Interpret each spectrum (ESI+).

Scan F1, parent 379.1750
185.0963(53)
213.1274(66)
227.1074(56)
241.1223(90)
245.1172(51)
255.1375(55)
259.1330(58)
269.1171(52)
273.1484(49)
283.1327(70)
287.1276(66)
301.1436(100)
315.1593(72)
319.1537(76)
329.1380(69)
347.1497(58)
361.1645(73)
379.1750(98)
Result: Ion C20H27O7+, likely [M+H]+ of C20H26O7; structure open. Retention time: 7.1 min.
Peak assignments: 379.1750 precursor | 361.1645 C20H25O6+ (loss of H2O) | 347.1497 C19H23O6+ (loss of CH4O) | 329.1380 C19H21O5+ (loss of CH6O2) | 319.1537 C18H23O5+ (loss of C2H4O2) | 315.1593 C19H23O4+ (loss of CH2O2 + H2O) | 301.1436 C18H21O4+ (loss of C2H6O3) | 287.1276 C17H19O4+ (loss of C3H8O3) | 283.1327 C18H19O3+ (loss of C2H8O4) | 273.1484 C17H21O3+ | 269.1171 C17H17O3+ | 259.1330 C16H19O3+ | 255.1375 C17H19O2+ | 245.1172 C15H17O3+ | 241.1223 C16H17O2+ | 227.1074 C15H15O2+ | 213.1274 C15H17O+ | 185.0963 C13H13O+

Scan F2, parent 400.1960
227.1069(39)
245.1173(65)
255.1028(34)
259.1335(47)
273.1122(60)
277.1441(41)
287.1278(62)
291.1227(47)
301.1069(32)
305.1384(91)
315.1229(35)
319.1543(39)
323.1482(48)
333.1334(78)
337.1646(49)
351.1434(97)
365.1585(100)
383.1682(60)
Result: Ion C19H30NO8+, likely [M+NH4]+ of C19H26O8; structure open. Retention time: 7.1 min.
Peak assignments: 365.1585 C19H25O7+ (loss of H2O + NH3) | 351.1434 C18H23O7+ (loss of CH7NO) | 337.1646 C18H25O6+ (loss of CH5NO2) | 333.1334 C18H21O6+ (loss of CH9NO2) | 323.1482 C17H23O6+ (loss of C2H7NO2) | 319.1543 C18H23O5+ (loss of CH7NO3) | 315.1229 C18H19O5+ (loss of CH11NO3) | 305.1384 C17H21O5+ (loss of C2H9NO3) | 301.1069 C17H17O5+ (loss of C2H13NO3) | 291.1227 C16H19O5+ | 287.1278 C17H19O4+ | 277.1441 C16H21O4+ | 273.1122 C16H17O4+ | 259.1335 C16H19O3+

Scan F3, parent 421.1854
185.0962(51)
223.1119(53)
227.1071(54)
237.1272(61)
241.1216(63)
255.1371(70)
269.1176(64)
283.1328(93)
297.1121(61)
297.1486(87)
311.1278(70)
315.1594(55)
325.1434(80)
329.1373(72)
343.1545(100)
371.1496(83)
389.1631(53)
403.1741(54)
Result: Unknown. Retention time: 7.1 min.

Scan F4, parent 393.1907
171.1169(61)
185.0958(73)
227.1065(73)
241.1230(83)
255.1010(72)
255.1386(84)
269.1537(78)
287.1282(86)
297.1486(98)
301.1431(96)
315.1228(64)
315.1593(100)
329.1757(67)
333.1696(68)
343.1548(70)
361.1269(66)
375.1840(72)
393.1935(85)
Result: Ion C21H29O7+, likely [M+H]+ of C21H28O7; structure open. Retention time: 7.2 min.
Peak assignments: 393.1935 precursor | 343.1548 C20H23O5+ (loss of CH6O2) | 333.1696 C19H25O5+ (loss of C2H4O2) | 329.1757 C20H25O4+ (loss of CH2O2 + H2O) | 315.1593 C19H23O4+ (loss of C2H6O3) | 315.1228 C18H19O5+ (loss of C3H10O2) | 301.1431 C18H21O4+ (loss of C3H8O3) | 297.1486 C19H21O3+ (loss of C2H8O4) | 287.1282 C17H19O4+ | 269.1537 C18H21O2+ | 255.1386 C17H19O2+ | 241.1230 C16H17O2+ | 227.1065 C15H15O2+ | 185.0958 C13H13O+ | 171.1169 C13H15+

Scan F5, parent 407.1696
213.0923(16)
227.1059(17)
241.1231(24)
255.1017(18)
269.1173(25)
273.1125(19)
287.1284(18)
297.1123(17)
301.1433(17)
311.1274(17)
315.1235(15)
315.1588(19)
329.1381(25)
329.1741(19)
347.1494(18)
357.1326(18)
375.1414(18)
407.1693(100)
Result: Ion C21H27O8+, likely [M+H]+ of C21H26O8; structure open. Retention time: 7.2 min.
Peak assignments: 407.1693 precursor | 357.1326 C20H21O6+ (loss of CH6O2) | 347.1494 C19H23O6+ (loss of C2H4O2) | 329.1741 C20H25O4+ (loss of CH2O4) | 329.1381 C19H21O5+ (loss of C2H6O3) | 315.1588 C19H23O4+ (loss of C2H4O4) | 315.1235 C18H19O5+ (loss of C3H8O3) | 311.1274 C19H19O4+ (loss of C2H8O4) | 301.1433 C18H21O4+ | 297.1123 C18H17O4+ | 287.1284 C17H19O4+ | 273.1125 C16H17O4+ | 269.1173 C17H17O3+ | 255.1017 C16H15O3+ | 241.1231 C16H17O2+ | 227.1059 C15H15O2+

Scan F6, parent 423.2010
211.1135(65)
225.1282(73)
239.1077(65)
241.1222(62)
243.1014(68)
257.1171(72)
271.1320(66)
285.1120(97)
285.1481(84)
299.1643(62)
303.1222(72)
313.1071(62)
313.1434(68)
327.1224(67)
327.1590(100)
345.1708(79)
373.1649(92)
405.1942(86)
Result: Ion C22H31O8+, likely [M+H]+ of C22H30O8; structure open. Retention time: 7.3 min.
Peak assignments: 373.1649 C21H25O6+ (loss of CH6O2) | 345.1708 C20H25O5+ (loss of C2H6O3) | 327.1590 C20H23O4+ (loss of C2H8O4) | 327.1224 C19H19O5+ (loss of C3H12O3) | 313.1434 C19H21O4+ | 303.1222 C17H19O5+ | 299.1643 C19H23O3+ | 285.1481 C18H21O3+ | 271.1320 C17H19O3+ | 257.1171 C16H17O3+ | 243.1014 C15H15O3+ | 241.1222 C16H17O2+ | 225.1282 C16H17O+

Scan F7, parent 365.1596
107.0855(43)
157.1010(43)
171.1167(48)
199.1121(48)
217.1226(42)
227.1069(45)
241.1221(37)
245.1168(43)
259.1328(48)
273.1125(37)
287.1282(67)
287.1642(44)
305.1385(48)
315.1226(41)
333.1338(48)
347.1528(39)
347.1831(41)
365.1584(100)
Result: Ion C19H25O7+, likely [M+H]+ of C19H24O7; structure open. Retention time: 7.3 min.
Peak assignments: 365.1584 precursor | 333.1338 C18H21O6+ (loss of CH4O) | 315.1226 C18H19O5+ (loss of CH6O2) | 305.1385 C17H21O5+ (loss of C2H4O2) | 287.1642 C18H23O3+ (loss of CH2O4) | 287.1282 C17H19O4+ (loss of C2H6O3) | 273.1125 C16H17O4+ (loss of C3H8O3) | 259.1328 C16H19O3+ | 245.1168 C15H17O3+ | 241.1221 C16H17O2+ | 227.1069 C15H15O2+ | 217.1226 C14H17O2+ | 199.1121 C14H15O+ | 171.1167 C13H15+ | 157.1010 C12H13+ | 107.0855 C8H11+

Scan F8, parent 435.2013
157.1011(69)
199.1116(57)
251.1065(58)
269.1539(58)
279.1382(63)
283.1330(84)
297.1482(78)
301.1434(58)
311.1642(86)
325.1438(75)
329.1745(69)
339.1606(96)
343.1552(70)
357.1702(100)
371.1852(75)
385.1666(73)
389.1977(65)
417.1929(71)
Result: Ion C23H31O8+, likely [M+H]+ of C23H30O8; structure open. Retention time: 7.4 min.
Peak assignments: 371.1852 C22H27O5+ (loss of CH2O2 + H2O) | 357.1702 C21H25O5+ (loss of C2H6O3) | 343.1552 C20H23O5+ (loss of C3H8O3) | 329.1745 C20H25O4+ | 325.1438 C20H21O4+ | 311.1642 C20H23O3+ | 301.1434 C18H21O4+ | 297.1482 C19H21O3+ | 283.1330 C18H19O3+ | 269.1539 C18H21O2+ | 199.1116 C14H15O+ | 157.1011 C12H13+

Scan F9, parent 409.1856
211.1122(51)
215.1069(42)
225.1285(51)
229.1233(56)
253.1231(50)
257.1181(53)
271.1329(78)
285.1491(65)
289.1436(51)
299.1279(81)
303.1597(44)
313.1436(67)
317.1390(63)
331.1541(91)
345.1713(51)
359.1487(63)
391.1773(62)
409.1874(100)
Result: Ion C21H29O8+, likely [M+H]+ of C21H28O8; structure open. Retention time: 7.4 min.
Peak assignments: 409.1874 precursor | 359.1487 C20H23O6+ (loss of CH6O2) | 331.1541 C19H23O5+ (loss of C2H6O3) | 317.1390 C18H21O5+ (loss of C3H8O3) | 313.1436 C19H21O4+ (loss of C2H8O4) | 303.1597 C18H23O4+ | 299.1279 C18H19O4+ | 289.1436 C17H21O4+ | 285.1491 C18H21O3+ | 271.1329 C17H19O3+ | 257.1181 C16H17O3+ | 215.1069 C14H15O2+ | 211.1122 C15H15O+

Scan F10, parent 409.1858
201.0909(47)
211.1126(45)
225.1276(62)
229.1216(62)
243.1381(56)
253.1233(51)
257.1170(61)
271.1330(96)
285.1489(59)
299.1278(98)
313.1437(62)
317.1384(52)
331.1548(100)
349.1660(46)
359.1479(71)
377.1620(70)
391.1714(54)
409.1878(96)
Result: Ion C21H29O8+, likely [M+H]+ of C21H28O8; structure open. Retention time: 7.5 min.
Peak assignments: 409.1878 precursor | 359.1479 C20H23O6+ (loss of CH6O2) | 331.1548 C19H23O5+ (loss of C2H6O3) | 317.1384 C18H21O5+ (loss of C3H8O3) | 313.1437 C19H21O4+ (loss of C2H8O4) | 299.1278 C18H19O4+ | 285.1489 C18H21O3+ | 271.1330 C17H19O3+ | 257.1170 C16H17O3+ | 243.1381 C16H19O2+ | 229.1216 C15H17O2+ | 225.1276 C16H17O+ | 211.1126 C15H15O+ | 201.0909 C13H13O2+

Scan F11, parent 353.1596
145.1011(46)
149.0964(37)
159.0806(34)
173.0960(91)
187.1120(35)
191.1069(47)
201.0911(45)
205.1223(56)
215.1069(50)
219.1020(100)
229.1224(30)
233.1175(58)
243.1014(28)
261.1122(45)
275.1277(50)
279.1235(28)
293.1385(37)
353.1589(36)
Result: Ion C18H25O7+, likely [M+H]+ of C18H24O7; structure open. Retention time: 7.5 min.
Peak assignments: 353.1589 precursor | 293.1385 C16H21O5+ (loss of C2H4O2) | 279.1235 C15H19O5+ (loss of C3H6O2) | 275.1277 C16H19O4+ (loss of C2H6O3) | 261.1122 C15H17O4+ (loss of C3H8O3) | 243.1014 C15H15O3+ | 233.1175 C14H17O3+ | 229.1224 C15H17O2+ | 219.1020 C13H15O3+ | 215.1069 C14H15O2+ | 205.1223 C13H17O2+ | 201.0911 C13H13O2+ | 191.1069 C12H15O2+ | 187.1120 C13H15O+ | 173.0960 C12H13O+ | 159.0806 C11H11O+ | 149.0964 C10H13O+ | 145.1011 C11H13+

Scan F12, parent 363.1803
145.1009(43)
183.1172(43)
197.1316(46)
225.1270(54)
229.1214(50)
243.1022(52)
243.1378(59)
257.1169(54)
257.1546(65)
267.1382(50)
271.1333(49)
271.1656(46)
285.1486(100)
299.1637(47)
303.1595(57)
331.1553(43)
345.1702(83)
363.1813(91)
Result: Ion C20H27O6+, likely [M+H]+ of C20H26O6; structure open. Retention time: 7.5 min.
Peak assignments: 363.1813 precursor | 345.1702 C20H25O5+ (loss of H2O) | 303.1595 C18H23O4+ (loss of C2H4O2) | 299.1637 C19H23O3+ (loss of CH2O2 + H2O) | 285.1486 C18H21O3+ (loss of C2H6O3) | 271.1333 C17H19O3+ (loss of C3H8O3) | 267.1382 C18H19O2+ (loss of C2H8O4) | 257.1169 C16H17O3+ | 243.1378 C16H19O2+ | 243.1022 C15H15O3+ | 229.1214 C15H17O2+ | 225.1270 C16H17O+ | 197.1316 C15H17+ | 183.1172 C14H15+ | 145.1009 C11H13+

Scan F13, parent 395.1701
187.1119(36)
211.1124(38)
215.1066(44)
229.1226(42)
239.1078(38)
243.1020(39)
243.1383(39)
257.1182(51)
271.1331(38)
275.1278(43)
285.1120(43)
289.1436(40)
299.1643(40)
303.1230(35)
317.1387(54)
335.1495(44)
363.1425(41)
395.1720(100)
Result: Ion C20H27O8+, likely [M+H]+ of C20H26O8; structure open. Retention time: 7.6 min.
Peak assignments: 395.1720 precursor | 363.1425 C19H23O7+ (loss of CH4O) | 335.1495 C18H23O6+ (loss of C2H4O2) | 317.1387 C18H21O5+ (loss of C2H6O3) | 303.1230 C17H19O5+ (loss of C3H8O3) | 299.1643 C19H23O3+ (loss of CH4O5) | 289.1436 C17H21O4+ | 285.1120 C17H17O4+ | 275.1278 C16H19O4+ | 271.1331 C17H19O3+ | 243.1383 C16H19O2+ | 243.1020 C15H15O3+ | 229.1226 C15H17O2+ | 215.1066 C14H15O2+ | 211.1124 C15H15O+ | 187.1119 C13H15O+

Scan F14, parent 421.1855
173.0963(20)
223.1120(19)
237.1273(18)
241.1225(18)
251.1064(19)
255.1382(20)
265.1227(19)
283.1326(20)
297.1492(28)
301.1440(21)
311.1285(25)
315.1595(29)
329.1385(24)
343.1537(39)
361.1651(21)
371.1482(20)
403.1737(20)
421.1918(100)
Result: No confident match or formula. Retention time: 7.6 min.

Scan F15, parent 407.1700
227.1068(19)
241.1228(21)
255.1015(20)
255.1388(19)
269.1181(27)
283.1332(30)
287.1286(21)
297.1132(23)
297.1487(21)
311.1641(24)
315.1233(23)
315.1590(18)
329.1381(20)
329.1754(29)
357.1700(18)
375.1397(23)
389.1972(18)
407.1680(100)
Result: Ion C21H27O8+, likely [M+H]+ of C21H26O8; structure open. Retention time: 7.6 min.
Peak assignments: 407.1680 precursor | 329.1754 C20H25O4+ (loss of CH2O4) | 329.1381 C19H21O5+ (loss of C2H6O3) | 315.1590 C19H23O4+ (loss of C2H4O4) | 315.1233 C18H19O5+ (loss of C3H8O3) | 311.1641 C20H23O3+ (loss of CH4O5) | 297.1487 C19H21O3+ | 297.1132 C18H17O4+ | 287.1286 C17H19O4+ | 283.1332 C18H19O3+ | 269.1181 C17H17O3+ | 255.1388 C17H19O2+ | 255.1015 C16H15O3+ | 241.1228 C16H17O2+ | 227.1068 C15H15O2+
Possible structures for C21H26O8 [M+H]+ (probability): Ailantinol A, COC(=O)C(C)C1CC(=O)OC2CC3C(C)=CC(=O)C(O)C3(C)C3C(=O)OCC213: 0.18 | COC(=O)CC1C(C)C(=O)OC2CC3C(C)=CC(=O)C(O)C3(C)C3C(=O)OCC213: 0.05 | something else: 0.77

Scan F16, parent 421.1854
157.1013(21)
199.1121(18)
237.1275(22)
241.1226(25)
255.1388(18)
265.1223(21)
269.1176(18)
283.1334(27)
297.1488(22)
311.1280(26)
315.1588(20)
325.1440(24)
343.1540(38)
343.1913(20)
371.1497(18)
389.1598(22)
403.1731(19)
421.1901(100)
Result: Not annotated. Retention time: 7.7 min.

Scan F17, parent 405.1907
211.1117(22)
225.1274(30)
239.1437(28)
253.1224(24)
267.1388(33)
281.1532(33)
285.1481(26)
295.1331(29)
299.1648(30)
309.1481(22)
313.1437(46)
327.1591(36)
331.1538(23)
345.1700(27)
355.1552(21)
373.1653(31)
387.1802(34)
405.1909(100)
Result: Ion C22H29O7+, likely [M+H]+ of C22H28O7; structure open. Retention time: 7.7 min.
Peak assignments: 405.1909 precursor | 387.1802 C22H27O6+ (loss of H2O) | 373.1653 C21H25O6+ (loss of CH4O) | 355.1552 C21H23O5+ (loss of CH6O2) | 345.1700 C20H25O5+ (loss of C2H4O2) | 331.1538 C19H23O5+ (loss of C3H6O2) | 327.1591 C20H23O4+ (loss of C2H6O3) | 313.1437 C19H21O4+ (loss of C3H8O3) | 309.1481 C20H21O3+ (loss of C2H8O4) | 299.1648 C19H23O3+ | 295.1331 C19H19O3+ | 285.1481 C18H21O3+ | 281.1532 C19H21O2+ | 267.1388 C18H19O2+ | 253.1224 C17H17O2+ | 239.1437 C17H19O+ | 225.1274 C16H17O+ | 211.1117 C15H15O+

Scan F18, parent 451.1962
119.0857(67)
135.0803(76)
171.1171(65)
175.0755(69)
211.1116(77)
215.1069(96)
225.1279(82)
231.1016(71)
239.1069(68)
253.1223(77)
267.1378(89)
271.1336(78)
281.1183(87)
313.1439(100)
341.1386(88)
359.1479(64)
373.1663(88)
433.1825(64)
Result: Best ion formula, uncertain: C23H31O9+. Retention time: 7.7 min.
Peak assignments: 359.1479 C20H23O6+ (loss of C3H8O3) | 341.1386 C20H21O5+ | 313.1439 C19H21O4+ | 271.1336 C17H19O3+ | 267.1378 C18H19O2+ | 253.1223 C17H17O2+ | 239.1069 C16H15O2+ | 231.1016 C14H15O3+ | 225.1279 C16H17O+ | 215.1069 C14H15O2+ | 211.1116 C15H15O+ | 175.0755 C11H11O2+ | 171.1171 C13H15+ | 135.0803 C9H11O+ | 119.0857 C9H11+

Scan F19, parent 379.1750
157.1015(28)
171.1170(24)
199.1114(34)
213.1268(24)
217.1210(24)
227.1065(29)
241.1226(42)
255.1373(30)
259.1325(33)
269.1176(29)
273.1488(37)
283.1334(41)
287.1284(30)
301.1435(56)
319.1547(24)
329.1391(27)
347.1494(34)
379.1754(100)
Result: Ion C20H27O7+, likely [M+H]+ of C20H26O7; structure open. Retention time: 7.8 min.
Peak assignments: 379.1754 precursor | 347.1494 C19H23O6+ (loss of CH4O) | 329.1391 C19H21O5+ (loss of CH6O2) | 319.1547 C18H23O5+ (loss of C2H4O2) | 301.1435 C18H21O4+ (loss of C2H6O3) | 287.1284 C17H19O4+ (loss of C3H8O3) | 283.1334 C18H19O3+ (loss of C2H8O4) | 273.1488 C17H21O3+ | 269.1176 C17H17O3+ | 259.1325 C16H19O3+ | 255.1373 C17H19O2+ | 241.1226 C16H17O2+ | 227.1065 C15H15O2+ | 213.1268 C15H17O+ | 199.1114 C14H15O+ | 171.1170 C13H15+ | 157.1015 C12H13+

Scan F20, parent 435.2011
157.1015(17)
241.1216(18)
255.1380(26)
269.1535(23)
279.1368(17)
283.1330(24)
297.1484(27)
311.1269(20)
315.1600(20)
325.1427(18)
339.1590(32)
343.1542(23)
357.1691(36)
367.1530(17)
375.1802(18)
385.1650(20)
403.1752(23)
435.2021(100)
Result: Ion C23H31O8+, likely [M+H]+ of C23H30O8; structure open. Retention time: 7.8 min.
Peak assignments: 435.2021 precursor | 403.1752 C22H27O7+ (loss of CH4O) | 385.1650 C22H25O6+ (loss of CH6O2) | 375.1802 C21H27O6+ (loss of C2H4O2) | 367.1530 C22H23O5+ (loss of CH8O3) | 357.1691 C21H25O5+ (loss of C2H6O3) | 343.1542 C20H23O5+ (loss of C3H8O3) | 339.1590 C21H23O4+ (loss of C2H8O4) | 325.1427 C20H21O4+ | 315.1600 C19H23O4+ | 297.1484 C19H21O3+ | 283.1330 C18H19O3+ | 269.1535 C18H21O2+ | 255.1380 C17H19O2+ | 241.1216 C16H17O2+ | 157.1015 C12H13+

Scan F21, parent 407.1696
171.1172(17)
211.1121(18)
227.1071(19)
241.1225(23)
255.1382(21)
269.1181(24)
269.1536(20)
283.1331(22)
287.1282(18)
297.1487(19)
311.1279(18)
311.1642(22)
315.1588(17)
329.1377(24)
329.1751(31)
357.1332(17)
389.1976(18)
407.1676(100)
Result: Ion C21H27O8+, likely [M+H]+ of C21H26O8; structure open. Retention time: 7.8 min.
Peak assignments: 407.1676 precursor | 357.1332 C20H21O6+ (loss of CH6O2) | 329.1751 C20H25O4+ (loss of CH2O4) | 329.1377 C19H21O5+ (loss of C2H6O3) | 315.1588 C19H23O4+ (loss of C2H4O4) | 311.1642 C20H23O3+ (loss of CH4O5) | 311.1279 C19H19O4+ (loss of C2H8O4) | 297.1487 C19H21O3+ | 287.1282 C17H19O4+ | 283.1331 C18H19O3+ | 269.1536 C18H21O2+ | 269.1181 C17H17O3+ | 255.1382 C17H19O2+ | 241.1225 C16H17O2+ | 227.1071 C15H15O2+ | 211.1121 C15H15O+ | 171.1172 C13H15+

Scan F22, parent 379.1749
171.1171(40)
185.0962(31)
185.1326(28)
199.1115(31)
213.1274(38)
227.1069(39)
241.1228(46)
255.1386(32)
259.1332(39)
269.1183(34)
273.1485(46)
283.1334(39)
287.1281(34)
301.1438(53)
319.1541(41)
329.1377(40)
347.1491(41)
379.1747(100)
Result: Ion C20H27O7+, likely [M+H]+ of C20H26O7; structure open. Retention time: 7.9 min.
Peak assignments: 379.1747 precursor | 347.1491 C19H23O6+ (loss of CH4O) | 329.1377 C19H21O5+ (loss of CH6O2) | 319.1541 C18H23O5+ (loss of C2H4O2) | 301.1438 C18H21O4+ (loss of C2H6O3) | 287.1281 C17H19O4+ (loss of C3H8O3) | 283.1334 C18H19O3+ (loss of C2H8O4) | 273.1485 C17H21O3+ | 259.1332 C16H19O3+ | 255.1386 C17H19O2+ | 241.1228 C16H17O2+ | 227.1069 C15H15O2+ | 213.1274 C15H17O+ | 199.1115 C14H15O+ | 185.1326 C14H17+ | 185.0962 C13H13O+ | 171.1171 C13H15+

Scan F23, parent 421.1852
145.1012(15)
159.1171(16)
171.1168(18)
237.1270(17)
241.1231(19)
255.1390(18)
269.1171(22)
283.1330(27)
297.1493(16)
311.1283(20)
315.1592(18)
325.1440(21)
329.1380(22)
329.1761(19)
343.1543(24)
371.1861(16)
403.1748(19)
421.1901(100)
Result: No annotation. Retention time: 7.9 min.

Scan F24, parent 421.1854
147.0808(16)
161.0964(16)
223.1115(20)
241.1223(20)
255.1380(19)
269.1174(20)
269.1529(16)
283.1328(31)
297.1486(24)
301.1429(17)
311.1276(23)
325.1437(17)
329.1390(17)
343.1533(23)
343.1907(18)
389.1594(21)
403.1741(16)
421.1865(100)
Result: Ion C22H29O8+, likely [M+H]+ of C22H28O8; structure open. Retention time: 8.0 min.
Peak assignments: 421.1865 precursor | 403.1741 C22H27O7+ (loss of H2O) | 389.1594 C21H25O7+ (loss of CH4O) | 343.1907 C21H27O4+ (loss of CH2O4) | 343.1533 C20H23O5+ (loss of C2H6O3) | 329.1390 C19H21O5+ (loss of C3H8O3) | 325.1437 C20H21O4+ (loss of C2H8O4) | 311.1276 C19H19O4+ | 301.1429 C18H21O4+ | 297.1486 C19H21O3+ | 283.1328 C18H19O3+ | 269.1529 C18H21O2+ | 269.1174 C17H17O3+ | 255.1380 C17H19O2+ | 241.1223 C16H17O2+ | 223.1115 C16H15O+ | 161.0964 C11H13O+ | 147.0808 C10H11O+

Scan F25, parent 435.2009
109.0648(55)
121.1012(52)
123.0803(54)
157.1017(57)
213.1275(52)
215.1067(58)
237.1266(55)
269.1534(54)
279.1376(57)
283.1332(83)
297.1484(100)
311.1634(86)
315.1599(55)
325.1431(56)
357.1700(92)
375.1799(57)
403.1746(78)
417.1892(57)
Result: Ion C23H31O8+, likely [M+H]+ of C23H30O8; structure open. Retention time: 8.1 min.
Peak assignments: 403.1746 C22H27O7+ (loss of CH4O) | 375.1799 C21H27O6+ (loss of C2H4O2) | 357.1700 C21H25O5+ (loss of C2H6O3) | 325.1431 C20H21O4+ | 315.1599 C19H23O4+ | 311.1634 C20H23O3+ | 297.1484 C19H21O3+ | 283.1332 C18H19O3+ | 269.1534 C18H21O2+ | 237.1266 C17H17O+ | 215.1067 C14H15O2+ | 213.1275 C15H17O+ | 157.1017 C12H13+ | 123.0803 C8H11O+ | 121.1012 C9H13+ | 109.0648 C7H9O+

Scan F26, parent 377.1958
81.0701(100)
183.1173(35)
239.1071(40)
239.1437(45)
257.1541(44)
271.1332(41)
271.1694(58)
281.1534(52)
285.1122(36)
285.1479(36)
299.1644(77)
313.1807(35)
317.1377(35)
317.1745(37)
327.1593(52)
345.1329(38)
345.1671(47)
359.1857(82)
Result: Ion C21H29O6+, likely [M+H]+ of C21H28O6; structure open. Retention time: 8.1 min.
Peak assignments: 359.1857 C21H27O5+ (loss of H2O) | 327.1593 C20H23O4+ (loss of CH6O2) | 317.1745 C19H25O4+ (loss of C2H4O2) | 317.1377 C18H21O5+ (loss of C3H8O) | 313.1807 C20H25O3+ (loss of CH2O2 + H2O) | 299.1644 C19H23O3+ (loss of C2H6O3) | 285.1479 C18H21O3+ (loss of C3H8O3) | 281.1534 C19H21O2+ (loss of C2H8O4) | 271.1694 C18H23O2+ | 271.1332 C17H19O3+ | 257.1541 C17H21O2+ | 239.1437 C17H19O+ | 183.1173 C14H15+ | 81.0701 C6H9+

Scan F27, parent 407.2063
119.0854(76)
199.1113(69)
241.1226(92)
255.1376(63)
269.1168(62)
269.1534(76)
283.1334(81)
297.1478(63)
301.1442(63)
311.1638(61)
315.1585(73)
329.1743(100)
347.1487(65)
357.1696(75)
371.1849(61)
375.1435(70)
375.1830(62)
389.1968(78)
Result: Ion C22H31O7+, likely [M+H]+ of C22H30O7; structure open. Retention time: 8.2 min.
Peak assignments: 389.1968 C22H29O6+ (loss of H2O) | 371.1849 C22H27O5+ (loss of 2 H2O) | 357.1696 C21H25O5+ (loss of CH6O2) | 347.1487 C19H23O6+ (loss of C3H8O) | 329.1743 C20H25O4+ (loss of C2H6O3) | 315.1585 C19H23O4+ (loss of C3H8O3) | 311.1638 C20H23O3+ (loss of C2H8O4) | 301.1442 C18H21O4+ | 297.1478 C19H21O3+ | 269.1534 C18H21O2+ | 255.1376 C17H19O2+ | 241.1226 C16H17O2+ | 199.1113 C14H15O+ | 119.0854 C9H11+

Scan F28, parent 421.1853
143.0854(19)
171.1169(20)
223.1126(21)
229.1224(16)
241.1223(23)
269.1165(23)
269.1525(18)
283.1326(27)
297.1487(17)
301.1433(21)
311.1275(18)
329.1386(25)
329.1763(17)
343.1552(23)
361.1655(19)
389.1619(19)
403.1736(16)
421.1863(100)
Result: Ion C22H29O8+, likely [M+H]+ of C22H28O8; structure open. Retention time: 8.2 min.
Peak assignments: 421.1863 precursor | 403.1736 C22H27O7+ (loss of H2O) | 361.1655 C20H25O6+ (loss of C2H4O2) | 343.1552 C20H23O5+ (loss of C2H6O3) | 329.1386 C19H21O5+ (loss of C3H8O3) | 311.1275 C19H19O4+ | 301.1433 C18H21O4+ | 297.1487 C19H21O3+ | 283.1326 C18H19O3+ | 269.1165 C17H17O3+ | 241.1223 C16H17O2+ | 229.1224 C15H17O2+ | 223.1126 C16H15O+ | 171.1169 C13H15+ | 143.0854 C11H11+

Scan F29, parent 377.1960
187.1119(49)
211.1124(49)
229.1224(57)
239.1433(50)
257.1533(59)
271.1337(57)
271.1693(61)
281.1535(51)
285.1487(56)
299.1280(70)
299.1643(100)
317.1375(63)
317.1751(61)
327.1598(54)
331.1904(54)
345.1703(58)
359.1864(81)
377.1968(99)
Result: Ion C21H29O6+, likely [M+H]+ of C21H28O6; structure open. Retention time: 8.3 min.
Peak assignments: 377.1968 precursor | 359.1864 C21H27O5+ (loss of H2O) | 345.1703 C20H25O5+ (loss of CH4O) | 331.1904 C20H27O4+ (loss of CH2O2) | 327.1598 C20H23O4+ (loss of CH6O2) | 317.1751 C19H25O4+ (loss of C2H4O2) | 317.1375 C18H21O5+ (loss of C3H8O) | 299.1643 C19H23O3+ (loss of C2H6O3) | 299.1280 C18H19O4+ (loss of C3H10O2) | 285.1487 C18H21O3+ (loss of C3H8O3) | 281.1535 C19H21O2+ (loss of C2H8O4) | 271.1693 C18H23O2+ | 271.1337 C17H19O3+ | 257.1533 C17H21O2+ | 239.1433 C17H19O+ | 229.1224 C15H17O2+ | 211.1124 C15H15O+ | 187.1119 C13H15O+

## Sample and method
Source given for the study: environmental samples
Instrument: Q Exactive
Study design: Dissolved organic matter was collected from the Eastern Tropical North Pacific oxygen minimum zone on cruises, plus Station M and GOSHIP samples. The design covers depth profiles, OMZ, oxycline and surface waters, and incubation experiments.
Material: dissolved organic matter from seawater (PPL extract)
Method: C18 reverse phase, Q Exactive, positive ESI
Extract: solid phase extraction (PPL), methanol
Title: Lab ETNP 2017 and 2018
Tags: DOM, marine metabolomes
